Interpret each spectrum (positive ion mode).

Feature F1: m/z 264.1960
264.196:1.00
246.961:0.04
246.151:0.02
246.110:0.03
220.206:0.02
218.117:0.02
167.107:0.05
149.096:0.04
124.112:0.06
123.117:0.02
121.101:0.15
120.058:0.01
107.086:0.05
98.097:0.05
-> The ion is C16H26NO2+. Confidence 1.00. Eluted at 3.7 min.
Peaks: 98.097 C6H12N+ (loss of C10H14O2) | 107.086 C8H11+ (loss of C8H15NO2) | 121.101 C9H13+ (loss of C7H13NO2) | 123.117 C9H15+ (loss of C7H11NO2) | 124.112 C8H14N+ (loss of C8H12O2) | 149.096 C10H13O+ (loss of C6H13NO) | 167.107 C10H15O2+ (loss of C6H11N) | 220.206 C15H26N+ (loss of CO2) | 264.196 precursor

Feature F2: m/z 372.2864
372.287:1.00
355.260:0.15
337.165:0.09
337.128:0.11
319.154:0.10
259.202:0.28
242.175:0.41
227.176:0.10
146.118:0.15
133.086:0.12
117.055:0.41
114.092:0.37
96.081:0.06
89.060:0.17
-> C19H38N3O4+; most likely C19H37N3O4 as [M+H]+. No structure assigned. Confidence 0.99. Eluted at 4.2 min.
Peaks: 96.081 C6H10N+ | 114.092 C6H12NO+ | 117.055 C5H9O3+ | 146.118 C7H16NO2+ | 227.176 C12H23N2O2+ (loss of C7H15NO2) | 242.175 C13H24NO3+ (loss of C6H14N2O) | 259.202 C13H27N2O3+ (loss of C6H11NO) | 355.260 C19H35N2O4+ (loss of NH3) | 372.287 precursor
Possible structures for C19H37N3O4 [M+H]+ (probability): 16% COC(=O)CCCCCNC(=O)CCCCCNC(=O)CCCCCN (in silico) | 84% none of these

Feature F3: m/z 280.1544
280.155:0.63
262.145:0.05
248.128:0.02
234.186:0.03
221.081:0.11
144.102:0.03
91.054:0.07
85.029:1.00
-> The ion is C15H22NO4+. Confidence 1.00. Eluted at 3.7 min.
Peaks: 85.029 C4H5O2+ (loss of C11H17NO2) | 91.054 C7H7+ (loss of C8H15NO4) | 221.081 C12H13O4+ (loss of C3H9N) | 262.145 C15H20NO3+ (loss of H2O) | 280.155 precursor

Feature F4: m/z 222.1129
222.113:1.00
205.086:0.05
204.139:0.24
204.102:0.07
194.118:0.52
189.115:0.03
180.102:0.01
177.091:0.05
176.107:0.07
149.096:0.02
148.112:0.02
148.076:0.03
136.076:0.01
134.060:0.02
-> The ion is C12H16NO3+. Confidence 1.00. Eluted at 4.2 min.
Peaks: 148.076 C9H10NO+ (loss of C3H6O2) | 148.112 C10H14N+ (loss of C2H2O3) | 176.107 C11H14NO+ (loss of CH2O2) | 177.091 C11H13O2+ (loss of CH3NO) | 194.118 C11H16NO2+ (loss of CO) | 204.102 C12H14NO2+ (loss of H2O) | 205.086 C12H13O3+ (loss of NH3) | 222.113 precursor

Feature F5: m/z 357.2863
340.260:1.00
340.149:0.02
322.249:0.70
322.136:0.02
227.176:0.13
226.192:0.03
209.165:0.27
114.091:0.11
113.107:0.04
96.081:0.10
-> The ion is C18H37N4O3+. Confidence 0.93. Eluted at 3.8 min.
Peaks: 96.081 C6H10N+ | 113.107 C6H13N2+ | 114.091 C6H12NO+ | 209.165 C12H21N2O+ (loss of C6H16N2O2) | 227.176 C12H23N2O2+ (loss of C6H14N2O) | 322.249 C18H32N3O2+ (loss of H2O + NH3) | 340.260 C18H34N3O3+ (loss of NH3)
Possible structures (probability): 22% O=C1CCCCCNC(=O)CCCCCNC(=O)CCCCCN1 as [M+NH4]+ | 5% NCCCCCC(=O)NCCCCCC(=O)NCCCCCC(N)=O as [M+H]+ (in silico) | 73% none of these

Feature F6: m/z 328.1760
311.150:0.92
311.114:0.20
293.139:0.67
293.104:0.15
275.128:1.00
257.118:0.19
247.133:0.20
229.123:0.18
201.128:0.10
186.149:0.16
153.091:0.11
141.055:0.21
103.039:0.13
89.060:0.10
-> C16H26NO6+; most likely C16H22O6 as [M+NH4]+. No structure assigned. Confidence 0.98. Eluted at 3.5 min.
Peaks: 89.060 C4H9O2+ | 103.039 C4H7O3+ | 141.055 C7H9O3+ (loss of C9H17NO3) | 153.091 C9H13O2+ (loss of C7H13NO4) | 186.149 C10H20NO2+ (loss of C6H6O4) | 201.128 C14H17O+ (loss of C2H9NO5) | 229.123 C15H17O2+ (loss of CH9NO4) | 247.133 C15H19O3+ (loss of CH7NO3) | 257.118 C16H17O3+ (loss of H9NO3) | 275.128 C16H19O4+ (loss of 2 H2O + NH3) | 293.139 C16H21O5+ (loss of H2O + NH3) | 311.150 C16H23O6+ (loss of NH3)

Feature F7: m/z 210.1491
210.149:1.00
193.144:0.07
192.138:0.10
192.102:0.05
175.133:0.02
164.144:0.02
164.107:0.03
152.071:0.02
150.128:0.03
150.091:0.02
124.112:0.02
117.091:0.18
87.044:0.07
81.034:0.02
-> The ion is C12H20NO2+. Confidence 0.99. Eluted at 3.4 min.
Peaks: 81.034 C5H5O+ (loss of C7H15NO) | 87.044 C4H7O2+ (loss of C8H13N) | 117.091 C6H13O2+ (loss of C6H7N) | 124.112 C8H14N+ (loss of C4H6O2) | 150.091 C9H12NO+ (loss of C3H8O) | 150.128 C10H16N+ (loss of C2H4O2) | 152.071 C8H10NO2+ (loss of C4H10) | 164.107 C10H14NO+ (loss of C2H6O) | 164.144 C11H18N+ (loss of CH2O2) | 192.138 C12H18NO+ (loss of H2O) | 210.149 precursor

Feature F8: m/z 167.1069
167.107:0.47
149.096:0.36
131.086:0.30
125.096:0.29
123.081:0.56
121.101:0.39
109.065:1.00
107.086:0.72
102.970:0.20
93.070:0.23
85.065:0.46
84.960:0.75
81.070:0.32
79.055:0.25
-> The ion is C10H15O2+. Confidence 1.00. Eluted at 4.2 min.
Peaks: 79.055 C6H7+ (loss of C4H8O2) | 81.070 C6H9+ (loss of C4H6O2) | 85.065 C5H9O+ (loss of C5H6O) | 93.070 C7H9+ (loss of C3H6O2) | 107.086 C8H11+ (loss of C2H4O2) | 109.065 C7H9O+ (loss of C3H6O) | 121.101 C9H13+ (loss of CH2O2) | 123.081 C8H11O+ (loss of C2H4O) | 125.096 C8H13O+ (loss of C2H2O) | 131.086 C10H11+ (loss of 2 H2O) | 149.096 C10H13O+ (loss of H2O) | 167.107 precursor

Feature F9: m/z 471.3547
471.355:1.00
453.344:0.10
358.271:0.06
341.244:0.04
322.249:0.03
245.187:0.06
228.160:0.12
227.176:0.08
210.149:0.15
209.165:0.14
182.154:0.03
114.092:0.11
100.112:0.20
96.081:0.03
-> C24H47N4O5+; most likely C24H46N4O5 as [M+H]+. No structure assigned. Confidence 0.97. Eluted at 3.9 min.
Peaks: 96.081 C6H10N+ | 100.112 C6H14N+ | 114.092 C6H12NO+ | 182.154 C11H20NO+ | 209.165 C12H21N2O+ | 210.149 C12H20NO2+ | 227.176 C12H23N2O2+ | 228.160 C12H22NO3+ | 245.187 C12H25N2O3+ | 322.249 C18H32N3O2+ (loss of C6H15NO3) | 341.244 C18H33N2O4+ (loss of C6H14N2O) | 358.271 C18H36N3O4+ (loss of C6H11NO) | 453.344 C24H45N4O4+ (loss of H2O) | 471.355 precursor

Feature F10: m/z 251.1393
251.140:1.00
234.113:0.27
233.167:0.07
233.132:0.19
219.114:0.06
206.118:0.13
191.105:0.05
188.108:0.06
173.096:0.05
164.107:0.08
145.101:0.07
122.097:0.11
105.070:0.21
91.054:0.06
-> The ion is C13H19N2O3+. Confidence 1.00. Eluted at 3.5 min.
Peaks: 91.054 C7H7+ (loss of C6H12N2O3) | 105.070 C8H9+ (loss of C5H10N2O3) | 122.097 C8H12N+ (loss of C5H7NO3) | 145.101 C11H13+ (loss of C2H6N2O3) | 164.107 C10H14NO+ (loss of C3H5NO2) | 173.096 C12H13O+ (loss of CH6N2O2) | 188.108 C12H14NO+ (loss of CH5NO2) | 206.118 C12H16NO2+ (loss of CH3NO) | 219.114 C12H15N2O2+ (loss of CH4O) | 234.113 C13H16NO3+ (loss of NH3) | 251.140 precursor

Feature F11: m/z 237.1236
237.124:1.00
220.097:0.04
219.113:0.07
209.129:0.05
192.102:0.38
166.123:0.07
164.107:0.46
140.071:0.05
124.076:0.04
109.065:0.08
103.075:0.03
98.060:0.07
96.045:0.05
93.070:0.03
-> The ion is C12H17N2O3+. Confidence 1.00. Eluted at 3.8 min.
Peaks: 93.070 C7H9+ (loss of C5H8N2O3) | 96.045 C5H6NO+ (loss of C7H11NO2) | 98.060 C5H8NO+ (loss of C7H9NO2) | 103.075 C5H11O2+ (loss of C7H6N2O) | 109.065 C7H9O+ (loss of C5H8N2O2) | 124.076 C7H10NO+ (loss of C5H7NO2) | 140.071 C7H10NO2+ (loss of C5H7NO) | 164.107 C10H14NO+ (loss of C2H3NO2) | 166.123 C10H16NO+ (loss of C2HNO2) | 192.102 C11H14NO2+ (loss of CH3NO) | 209.129 C11H17N2O2+ (loss of CO) | 219.113 C12H15N2O2+ (loss of H2O) | 220.097 C12H14NO3+ (loss of NH3) | 237.124 precursor

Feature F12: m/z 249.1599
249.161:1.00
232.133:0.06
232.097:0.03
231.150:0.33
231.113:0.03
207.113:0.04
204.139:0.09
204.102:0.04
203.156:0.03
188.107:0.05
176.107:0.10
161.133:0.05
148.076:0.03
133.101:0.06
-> The ion is C14H21N2O2+. Confidence 0.99. Eluted at 3.9 min.
Peaks: 133.101 C10H13+ (loss of C4H8N2O2) | 148.076 C9H10NO+ (loss of C5H11NO) | 161.133 C12H17+ (loss of C2H4N2O2) | 176.107 C11H14NO+ (loss of C3H7NO) | 188.107 C12H14NO+ (loss of C2H7NO) | 204.102 C12H14NO2+ (loss of C2H7N) | 204.139 C13H18NO+ (loss of CH3NO) | 207.113 C11H15N2O2+ (loss of C3H6) | 231.150 C14H19N2O+ (loss of H2O) | 232.133 C14H18NO2+ (loss of NH3) | 249.161 precursor

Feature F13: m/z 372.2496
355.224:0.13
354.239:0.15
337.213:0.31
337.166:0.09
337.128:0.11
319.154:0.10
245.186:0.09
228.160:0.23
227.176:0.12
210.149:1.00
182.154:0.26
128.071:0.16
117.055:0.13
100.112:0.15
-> C18H34N3O5+; most likely C18H33N3O5 as [M+H]+. No structure assigned. Confidence 0.81. Eluted at 4.0 min.
Peaks: 100.112 C6H14N+ | 117.055 C5H9O3+ | 128.071 C6H10NO2+ | 182.154 C11H20NO+ (loss of C7H14N2O4) | 210.149 C12H20NO2+ (loss of C6H14N2O3) | 227.176 C12H23N2O2+ (loss of C6H11NO3) | 228.160 C12H22NO3+ (loss of C6H12N2O2) | 245.186 C12H25N2O3+ (loss of C6H9NO2) | 337.213 C18H29N2O4+ (loss of H2O + NH3) | 354.239 C18H32N3O4+ (loss of H2O)

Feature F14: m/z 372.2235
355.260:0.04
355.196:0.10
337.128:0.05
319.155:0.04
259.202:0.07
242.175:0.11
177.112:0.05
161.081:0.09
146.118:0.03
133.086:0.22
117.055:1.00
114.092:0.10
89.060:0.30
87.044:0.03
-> C15H34NO9+; most likely C15H30O9 as [M+NH4]+. No structure assigned. Confidence 0.98. Eluted at 4.1 min.
Peaks: 89.060 C4H9O2+ | 117.055 C5H9O3+ | 133.086 C6H13O3+ | 161.081 C7H13O4+ | 177.112 C8H17O4+ (loss of C7H17NO5) | 242.175 C13H24NO3+ (loss of C2H10O6) | 355.196 C15H31O9+ (loss of NH3)
Possible structures for C15H30O9 [M+NH4]+ (probability): 46% COC(=O)COCCOCCOCCOCCOCCOCCO | 22% O=C(O)CCOCCOCCOCCOCCOCCOCCO | 32% none of these

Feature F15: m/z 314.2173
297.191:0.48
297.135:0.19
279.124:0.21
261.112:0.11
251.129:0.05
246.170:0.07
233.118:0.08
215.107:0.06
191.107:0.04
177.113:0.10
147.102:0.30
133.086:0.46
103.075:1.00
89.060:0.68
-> C13H32NO7+; most likely C13H28O7 as [M+NH4]+. No structure assigned. Confidence 0.97. Eluted at 3.7 min.
Peaks: 89.060 C4H9O2+ | 103.075 C5H11O2+ | 133.086 C6H13O3+ (loss of C7H19NO4) | 147.102 C7H15O3+ (loss of C6H17NO4) | 246.170 C12H24NO4+ (loss of CH8O3) | 297.191 C13H29O7+ (loss of NH3)
Possible structures for C13H28O7 [M+NH4]+ (probability): 46% hexaethylene glycol monomethyl ether, COCCOCCOCCOCCOCCOCCO | 54% none of these

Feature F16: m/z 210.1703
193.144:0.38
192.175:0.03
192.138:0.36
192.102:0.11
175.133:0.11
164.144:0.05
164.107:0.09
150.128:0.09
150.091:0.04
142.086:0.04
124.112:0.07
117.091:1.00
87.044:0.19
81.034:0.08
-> C9H24NO4+; most likely C9H20O4 as [M+NH4]+. No structure assigned. Confidence 0.93. Eluted at 3.5 min.
Peaks: 81.034 C5H5O+ (loss of C4H19NO3) | 87.044 C4H7O2+ (loss of C5H17NO2) | 117.091 C6H13O2+ (loss of C3H11NO2) | 175.133 C9H19O3+ (loss of H2O + NH3) | 193.144 C9H21O4+ (loss of NH3)

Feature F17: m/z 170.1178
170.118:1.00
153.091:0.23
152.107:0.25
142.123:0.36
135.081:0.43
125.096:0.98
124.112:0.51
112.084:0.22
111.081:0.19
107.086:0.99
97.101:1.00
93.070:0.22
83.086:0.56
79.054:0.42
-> The ion is C9H16NO2+. Confidence 1.00. Eluted at 4.1 min.
Peaks: 79.054 C6H7+ (loss of C3H9NO2) | 83.086 C6H11+ (loss of C3H5NO2) | 93.070 C7H9+ (loss of C2H7NO2) | 97.101 C7H13+ (loss of C2H3NO2) | 107.086 C8H11+ (loss of CH5NO2) | 111.081 C7H11O+ (loss of C2H5NO) | 124.112 C8H14N+ (loss of CH2O2) | 125.096 C8H13O+ (loss of CH3NO) | 135.081 C9H11O+ (loss of H2O + NH3) | 142.123 C8H16NO+ (loss of CO) | 152.107 C9H14NO+ (loss of H2O) | 153.091 C9H13O2+ (loss of NH3) | 170.118 precursor

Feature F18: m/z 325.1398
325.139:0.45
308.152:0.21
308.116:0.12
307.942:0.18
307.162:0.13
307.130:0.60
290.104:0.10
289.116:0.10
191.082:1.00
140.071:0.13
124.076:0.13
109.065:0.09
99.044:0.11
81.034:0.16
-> C15H21N2O6+; most likely C15H20N2O6 as [M+H]+. No structure assigned. Confidence 0.77. Eluted at 3.8 min.
Peaks: 81.034 C5H5O+ | 99.044 C5H7O2+ | 109.065 C7H9O+ | 124.076 C7H10NO+ | 140.071 C7H10NO2+ (loss of C8H11NO4) | 191.082 C10H11N2O2+ (loss of C5H10O4) | 307.130 C15H19N2O5+ (loss of H2O) | 325.139 precursor
Possible structures for C15H20N2O6 [M+H]+ (probability): 12% Quinoxalinedione + 2Methyl +, Cc1cc2[nH]c(=O)c(=O)n(CC(O)C(O)C(O)CO)c2cc1C | 4% Cc1cc2[nH]c(=O)c(=O)n(C(O)C(O)C(O)CCO)c2cc1C (in silico) | 84% none of these

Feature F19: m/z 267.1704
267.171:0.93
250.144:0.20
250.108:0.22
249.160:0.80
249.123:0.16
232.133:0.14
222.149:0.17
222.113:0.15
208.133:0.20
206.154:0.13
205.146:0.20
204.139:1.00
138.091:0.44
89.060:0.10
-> The ion is C14H23N2O3+. Confidence 1.00. Eluted at 3.8 min.
Peaks: 138.091 C8H12NO+ (loss of C6H11NO2) | 204.139 C13H18NO+ (loss of CH5NO2) | 205.146 C13H19NO+• | 206.154 C13H20NO+ (loss of CH3NO2) | 208.133 C12H18NO2+ (loss of C2H5NO) | 222.113 C12H16NO3+ (loss of C2H7N) | 222.149 C13H20NO2+ (loss of CH3NO) | 232.133 C14H18NO2+ (loss of H2O + NH3) | 249.160 C14H21N2O2+ (loss of H2O) | 250.144 C14H20NO3+ (loss of NH3) | 267.171 precursor

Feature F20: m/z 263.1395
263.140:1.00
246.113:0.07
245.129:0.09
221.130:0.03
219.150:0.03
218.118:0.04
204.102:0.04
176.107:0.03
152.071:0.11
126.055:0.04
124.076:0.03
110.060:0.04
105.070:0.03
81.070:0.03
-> The ion is C14H19N2O3+. Confidence 0.96. Eluted at 4.2 min.
Peaks: 81.070 C6H9+ (loss of C8H10N2O3) | 105.070 C8H9+ (loss of C6H10N2O3) | 110.060 C6H8NO+ (loss of C8H11NO2) | 124.076 C7H10NO+ (loss of C7H9NO2) | 126.055 C6H8NO2+ (loss of C8H11NO) | 152.071 C8H10NO2+ (loss of C6H9NO) | 176.107 C11H14NO+ (loss of C3H5NO2) | 204.102 C12H14NO2+ (loss of C2H5NO) | 218.118 C13H16NO2+ (loss of CH3NO) | 219.150 C13H19N2O+ (loss of CO2) | 245.129 C14H17N2O2+ (loss of H2O) | 246.113 C14H16NO3+ (loss of NH3) | 263.140 precursor

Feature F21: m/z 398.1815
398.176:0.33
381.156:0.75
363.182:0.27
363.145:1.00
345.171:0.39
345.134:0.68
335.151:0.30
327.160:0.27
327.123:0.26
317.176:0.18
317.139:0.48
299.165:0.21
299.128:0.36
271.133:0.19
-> C19H28NO8+; most likely C19H24O8 as [M+NH4]+. No structure assigned. Confidence 0.96. Eluted at 3.9 min.
Peaks: 271.133 C17H19O3+ (loss of C2H9NO5) | 299.128 C18H19O4+ (loss of CH9NO4) | 317.139 C18H21O5+ (loss of CH7NO3) | 327.123 C19H19O5+ (loss of H9NO3) | 345.134 C19H21O6+ (loss of 2 H2O + NH3) | 363.145 C19H23O7+ (loss of H2O + NH3) | 381.156 C19H25O8+ (loss of NH3)

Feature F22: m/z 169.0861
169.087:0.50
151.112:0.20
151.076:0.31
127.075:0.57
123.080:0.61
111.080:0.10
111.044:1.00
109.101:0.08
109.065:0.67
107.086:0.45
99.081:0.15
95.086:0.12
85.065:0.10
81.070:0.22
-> The ion is C9H13O3+. May be an in-source fragment. Confidence 1.00. Eluted at 3.6 min.
Peaks: 81.070 C6H9+ (loss of C3H4O3) | 85.065 C5H9O+ (loss of C4H4O2) | 95.086 C7H11+ (loss of C2H2O3) | 99.081 C6H11O+ (loss of C3H2O2) | 107.086 C8H11+ (loss of CH2O3) | 109.065 C7H9O+ (loss of C2H4O2) | 111.044 C6H7O2+ (loss of C3H6O) | 111.080 C7H11O+ (loss of C2H2O2) | 123.080 C8H11O+ (loss of CH2O2) | 127.075 C7H11O2+ (loss of C2H2O) | 151.076 C9H11O2+ (loss of H2O) | 169.087 precursor

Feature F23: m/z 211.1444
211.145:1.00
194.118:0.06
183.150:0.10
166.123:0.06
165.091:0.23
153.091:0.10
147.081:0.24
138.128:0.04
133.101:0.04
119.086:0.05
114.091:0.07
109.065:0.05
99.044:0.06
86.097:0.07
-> The ion is C11H19N2O2+. Confidence 1.00. Eluted at 4.2 min.
Peaks: 86.097 C5H12N+ (loss of C6H7NO2) | 99.044 C5H7O2+ (loss of C6H12N2) | 109.065 C7H9O+ (loss of C4H10N2O) | 114.091 C6H12NO+ (loss of C5H7NO) | 119.086 C9H11+ (loss of C2H8N2O2) | 133.101 C10H13+ (loss of CH6N2O2) | 138.128 C9H16N+ (loss of C2H3NO2) | 147.081 C10H11O+ (loss of CH8N2O) | 153.091 C9H13O2+ (loss of C2H6N2) | 165.091 C10H13O2+ (loss of CH6N2) | 166.123 C10H16NO+ (loss of CH3NO) | 183.150 C10H19N2O+ (loss of CO) | 194.118 C11H16NO2+ (loss of NH3) | 211.145 precursor

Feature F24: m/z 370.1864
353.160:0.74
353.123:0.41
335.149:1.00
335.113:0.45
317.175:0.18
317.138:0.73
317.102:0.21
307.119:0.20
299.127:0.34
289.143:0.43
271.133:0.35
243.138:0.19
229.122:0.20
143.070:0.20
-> The ion is C18H28NO7+. Confidence 1.00. Eluted at 3.8 min.
Peaks: 143.070 C7H11O3+ | 229.122 C15H17O2+ (loss of C3H11NO5) | 243.138 C16H19O2+ (loss of C2H9NO5) | 271.133 C17H19O3+ (loss of CH9NO4) | 289.143 C17H21O4+ (loss of CH7NO3) | 299.127 C18H19O4+ (loss of H9NO3) | 307.119 C16H19O6+ (loss of C2H9NO) | 317.138 C18H21O5+ (loss of 2 H2O + NH3) | 335.149 C18H23O6+ (loss of H2O + NH3) | 353.160 C18H25O7+ (loss of NH3)

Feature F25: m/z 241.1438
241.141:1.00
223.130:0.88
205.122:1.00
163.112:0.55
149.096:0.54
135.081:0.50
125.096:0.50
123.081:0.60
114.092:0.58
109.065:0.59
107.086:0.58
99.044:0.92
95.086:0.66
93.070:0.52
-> C13H21O4+; most likely C13H20O4 as [M+H]+. No structure assigned. Confidence 0.94. Eluted at 4.0 min.
Peaks: 93.070 C7H9+ (loss of C6H12O4) | 95.086 C7H11+ (loss of C6H10O4) | 99.044 C5H7O2+ (loss of C8H14O2) | 107.086 C8H11+ (loss of C5H10O4) | 109.065 C7H9O+ (loss of C6H12O3) | 123.081 C8H11O+ (loss of C5H10O3) | 125.096 C8H13O+ (loss of C5H8O3) | 135.081 C9H11O+ (loss of C4H10O3) | 149.096 C10H13O+ (loss of C3H8O3) | 163.112 C11H15O+ (loss of C2H6O3) | 205.122 C13H17O2+ (loss of 2 H2O) | 241.141 precursor

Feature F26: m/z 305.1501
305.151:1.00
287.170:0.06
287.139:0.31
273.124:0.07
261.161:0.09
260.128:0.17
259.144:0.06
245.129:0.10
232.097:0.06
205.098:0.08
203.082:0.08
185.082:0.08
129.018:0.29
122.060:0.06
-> C16H21N2O4+; most likely C16H20N2O4 as [M+H]+. No structure assigned. Confidence 0.70. Eluted at 4.1 min.
Peaks: 122.060 C7H8NO+ (loss of C9H13NO3) | 129.018 C5H5O4+ (loss of C11H16N2) | 185.082 C9H13O4+ (loss of C7H8N2) | 203.082 C11H11N2O2+ (loss of C5H10O2) | 205.098 C11H13N2O2+ (loss of C5H8O2) | 232.097 C13H14NO3+ (loss of C3H7NO) | 245.129 C14H17N2O2+ (loss of C2H4O2) | 259.144 C15H19N2O2+ (loss of CH2O2) | 260.128 C15H18NO3+ (loss of CH3NO) | 261.161 C15H21N2O2+ (loss of CO2) | 273.124 C15H17N2O3+ (loss of CH4O) | 287.139 C16H19N2O3+ (loss of H2O) | 305.151 precursor
Possible structures for C16H20N2O4 [M+H]+ (probability): 13% O=C1CC2OCC=C3CN4CCC5(C(=O)O)C(N1)C2C3CC45 | 87% none of these

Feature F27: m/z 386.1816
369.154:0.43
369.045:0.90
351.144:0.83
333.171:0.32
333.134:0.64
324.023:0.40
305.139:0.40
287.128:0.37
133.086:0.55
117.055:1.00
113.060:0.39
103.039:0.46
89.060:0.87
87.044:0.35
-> C18H28NO8+; most likely C18H24O8 as [M+NH4]+. No structure assigned. Confidence 0.94. Eluted at 4.1 min.
Peaks: 87.044 C4H7O2+ | 89.060 C4H9O2+ | 103.039 C4H7O3+ | 113.060 C6H9O2+ | 117.055 C5H9O3+ | 133.086 C6H13O3+ | 287.128 C17H19O4+ (loss of CH9NO4) | 305.139 C17H21O5+ (loss of CH7NO3) | 333.134 C18H21O6+ (loss of 2 H2O + NH3) | 351.144 C18H23O7+ (loss of H2O + NH3) | 369.154 C18H25O8+ (loss of NH3)

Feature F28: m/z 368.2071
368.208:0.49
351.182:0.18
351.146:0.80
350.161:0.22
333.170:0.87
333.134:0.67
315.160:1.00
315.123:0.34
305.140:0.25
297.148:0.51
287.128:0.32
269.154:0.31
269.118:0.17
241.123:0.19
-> C19H30NO6+; most likely C19H26O6 as [M+NH4]+. No structure assigned. Confidence 0.99. Eluted at 4.1 min.
Peaks: 241.123 C16H17O2+ (loss of C3H13NO4) | 269.118 C17H17O3+ (loss of C2H13NO3) | 269.154 C18H21O2+ (loss of CH9NO4) | 287.128 C17H19O4+ (loss of C2H11NO2) | 297.148 C19H21O3+ (loss of H9NO3) | 315.160 C19H23O4+ (loss of 2 H2O + NH3) | 333.170 C19H25O5+ (loss of H2O + NH3) | 368.208 precursor

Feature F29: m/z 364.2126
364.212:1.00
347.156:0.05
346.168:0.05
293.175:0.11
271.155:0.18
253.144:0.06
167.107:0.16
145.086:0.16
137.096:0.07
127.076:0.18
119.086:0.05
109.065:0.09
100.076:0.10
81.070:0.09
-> The ion is C20H30NO5+. Confidence 0.98. Eluted at 4.2 min.
Peaks: 81.070 C6H9+ | 100.076 C5H10NO+ | 109.065 C7H9O+ | 119.086 C9H11+ | 127.076 C7H11O2+ | 137.096 C9H13O+ | 145.086 C7H13O3+ | 167.107 C10H15O2+ (loss of C10H15NO3) | 253.144 C14H21O4+ (loss of C6H9NO) | 271.155 C14H23O5+ (loss of C6H7N) | 293.175 C17H25O4+ (loss of C3H5NO) | 364.212 precursor

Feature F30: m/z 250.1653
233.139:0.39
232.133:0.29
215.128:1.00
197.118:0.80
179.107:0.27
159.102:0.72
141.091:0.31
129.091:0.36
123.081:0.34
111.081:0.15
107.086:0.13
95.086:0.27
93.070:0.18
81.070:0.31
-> The ion is C11H24NO5+. Confidence 1.00. Eluted at 4.0 min.
Peaks: 81.070 C6H9+ (loss of C5H15NO5) | 93.070 C7H9+ (loss of C4H15NO5) | 95.086 C7H11+ (loss of C4H13NO5) | 107.086 C8H11+ (loss of C3H13NO5) | 111.081 C7H11O+ (loss of C4H13NO4) | 123.081 C8H11O+ (loss of C3H13NO4) | 129.091 C7H13O2+ (loss of C4H11NO3) | 141.091 C8H13O2+ (loss of C3H11NO3) | 159.102 C8H15O3+ (loss of C3H9NO2) | 179.107 C11H15O2+ (loss of H9NO3) | 197.118 C11H17O3+ (loss of 2 H2O + NH3) | 215.128 C11H19O4+ (loss of H2O + NH3) | 233.139 C11H21O5+ (loss of NH3)

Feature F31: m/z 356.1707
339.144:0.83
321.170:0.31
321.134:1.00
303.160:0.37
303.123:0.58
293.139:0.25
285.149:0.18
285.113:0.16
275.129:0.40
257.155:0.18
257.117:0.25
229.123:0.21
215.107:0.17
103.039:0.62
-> The ion is C17H26NO7+. Confidence 1.00. Eluted at 3.9 min.
Peaks: 103.039 C4H7O3+ | 215.107 C14H15O2+ (loss of C3H11NO5) | 229.123 C15H17O2+ (loss of C2H9NO5) | 257.117 C16H17O3+ (loss of CH9NO4) | 275.129 C16H19O4+ (loss of CH7NO3) | 285.113 C17H17O4+ (loss of H9NO3) | 293.139 C16H21O5+ (loss of CH5NO2) | 303.123 C17H19O5+ (loss of 2 H2O + NH3) | 321.134 C17H21O6+ (loss of H2O + NH3) | 339.144 C17H23O7+ (loss of NH3)

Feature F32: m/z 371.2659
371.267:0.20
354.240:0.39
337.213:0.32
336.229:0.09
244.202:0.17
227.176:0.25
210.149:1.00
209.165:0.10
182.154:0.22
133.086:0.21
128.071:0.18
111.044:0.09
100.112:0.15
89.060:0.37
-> C18H35N4O4+; most likely C18H34N4O4 as [M+H]+. No structure assigned. Confidence 0.82. Eluted at 3.4 min.
Peaks: 100.112 C6H14N+ | 111.044 C6H7O2+ | 128.071 C6H10NO2+ | 182.154 C11H20NO+ (loss of C7H15N3O3) | 209.165 C12H21N2O+ (loss of C6H14N2O3) | 210.149 C12H20NO2+ (loss of C6H15N3O2) | 227.176 C12H23N2O2+ (loss of C6H12N2O2) | 244.202 C12H26N3O2+ (loss of C6H9NO2) | 336.229 C18H30N3O3+ (loss of H2O + NH3) | 354.240 C18H32N3O4+ (loss of NH3) | 371.267 precursor
Possible structures for C18H34N4O4 [M+H]+ (probability): 49% N'-[6-[(6-amino-6-oxohexanoyl)amino]hexyl]hexanediamide, NC(=O)CCCCC(=O)NCCCCCCNC(=O)CCCCC(N)=O | 51% none of these

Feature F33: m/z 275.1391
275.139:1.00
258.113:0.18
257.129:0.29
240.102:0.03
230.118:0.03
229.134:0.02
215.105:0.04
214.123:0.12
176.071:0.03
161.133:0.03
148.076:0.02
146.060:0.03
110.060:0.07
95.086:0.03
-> The ion is C15H19N2O3+. Confidence 0.99. Eluted at 3.8 min.
Peaks: 95.086 C7H11+ (loss of C8H8N2O3) | 110.060 C6H8NO+ (loss of C9H11NO2) | 146.060 C9H8NO+ (loss of C6H11NO2) | 148.076 C9H10NO+ (loss of C6H9NO2) | 161.133 C12H17+ (loss of C3H2N2O3) | 176.071 C10H10NO2+ (loss of C5H9NO) | 214.123 C14H16NO+ (loss of CH3NO2) | 229.134 C14H17N2O+ (loss of CH2O2) | 230.118 C14H16NO2+ (loss of CH3NO) | 240.102 C15H14NO2+ (loss of H2O + NH3) | 257.129 C15H17N2O2+ (loss of H2O) | 258.113 C15H16NO3+ (loss of NH3) | 275.139 precursor

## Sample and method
Source given for the study: environmental samples
Instrument: Q Exactive
Study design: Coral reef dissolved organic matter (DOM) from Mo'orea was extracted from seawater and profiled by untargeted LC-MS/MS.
Material: seawater DOM (PPL extract)
Setting: coral reef, Mo'orea
Method: Q Exactive LC-MS/MS, PPL extract
Data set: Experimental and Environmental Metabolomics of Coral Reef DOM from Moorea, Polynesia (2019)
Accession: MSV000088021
